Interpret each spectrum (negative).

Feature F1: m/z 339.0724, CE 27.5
strong (>30%): 177.0193 [C9H5O4-]
medium (5-30%): 133.0296 [C8H5O2-]
weak (<5%): 105.0347 [C7H5O-] 89.0397 [C7H5-]
Result: C15H16O9, seen as [M-H]-. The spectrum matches Esculin, O=c1ccc2cc(OC3OC(CO)C(O)C(O)C3O)c(O)cc2o1 (MSI level 2). Alternative with the same formula: Cichoriin (O=c1ccc2cc(O)c(OC3OC(CO)C(O)C(O)C3O)cc2o1).

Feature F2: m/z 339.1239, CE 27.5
strong (>30%): 187.0402 [C11H7O3-] 216.0795 [C13H12O3-•] 339.1242 [C20H19O5- (precursor)] 159.0452 [C10H7O2-] 123.0452 [C7H7O2-] 161.0243 [C9H5O3-] 146.0375 [C9H6O2-•]
medium (5-30%): 81.0346 [C5H5O-] 215.0714 [C13H11O3-] 59.0139 [C2H3O2-] 241.0508 [C14H9O4- (C6H10O lost)] 311.1317 281.0818 [C17H13O4- (C3H6O lost)] 267.0667 [C16H11O4- (C4H8O lost)]
weak (<5%): 197.0613 [C13H9O2-] 173.0615 [C11H9O2-] 284.0696 295.0976 [C18H15O4- (C2H4O lost)] 151.0400 [C8H7O3-] 109.0296 [C6H5O2-] 215.1272 227.1057
Result: Likely formula C20H20O5 ([M-H]-, ion C20H19O5-). Confidence 0.99.

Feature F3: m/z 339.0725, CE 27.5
strong (>30%): 161.0245 [C9H5O3-] 135.0452 [C8H7O2-] 179.0351 [C9H7O4-] 133.0296 [C8H5O2-]
medium (5-30%): 339.0728 [C15H15O9- (precursor)] 59.0139 [C2H3O2-] 219.0302 [C11H7O5-] 134.0373 163.0401 [C9H7O3-]
weak (<5%): 71.0139 [C3H3O2-] 85.0298 [C4H5O2-] 189.0558 [C11H9O3-] 129.0193 99.0091 191.0350 177.0771 177.0408 217.0500 92.1013
Result: Likely formula C15H16O9 ([M-H]-, ion C15H15O9-). Confidence 0.99.
Chance of each structure for C15H16O9 [M-H]-: O=C(C=Cc1ccc(O)c(O)c1)OC1C(=O)OC(C(O)CO)C1O (in silico) (0.13); O=C(C=Cc1ccc(O)c(O)c1)OC1C(O)C(=O)OC1C(O)CO (in silico) (0.04); O=C(C=Cc1ccc(O)c(O)c1)OC1C(=O)OC(CO)C(O)C1O (in silico) (0.03); other (0.80)

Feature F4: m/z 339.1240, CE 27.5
strong (>30%): 241.0510 [C14H9O4- (C6H10O lost)] 339.1245 [C20H19O5- (precursor)] 289.1810 213.0560 [C13H9O3-]
medium (5-30%): 199.0401 [C12H7O3-] 197.0609 [C13H9O2-] 185.0607 [C12H9O2-] 307.1912 245.1918 242.0594 [C14H10O4-•] 171.0453 [C11H7O2-] 163.1129 185.1185 196.0535 195.0452 [C13H7O2-] 207.1037 [C12H15O3-] 123.0455 [C7H7O2-] 143.0504 [C10H7O-] 212.0484 173.0611 [C11H9O2-]
weak (<5%): 191.1438 224.0470
Result: Likely formula C20H20O5 ([M-H]-, ion C20H19O5-). Confidence 0.96.

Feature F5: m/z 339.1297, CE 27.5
strong (>30%): 59.0139 [C2H3O2-]
medium (5-30%): 89.0244 [C3H5O3-] 61.9883 71.0139 [C3H3O2-] 101.0243 [C4H5O3-] 113.0245 [C5H5O3-] 179.0562 [C6H11O6-] 119.0349 [C4H7O4-] 161.0458 [C6H9O5-] 85.0296 [C4H5O2-] 73.0297 [C3H5O2-] 235.0821 [C9H15O7-]
weak (<5%): 133.0144 [C4H5O5-] 87.0089 [C3H3O3-] 99.0453 [C5H7O2-] 115.0035 78.9590 81.0349 279.1093
Result: The ion is C13H23O10-. Confidence 1.00.

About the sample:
Study organism: Alsophila spinulosa
Acquired on: Q Exactive
Study: Reference metabolome of Alsophila spinulosa, several tissues, redundant spectra removed
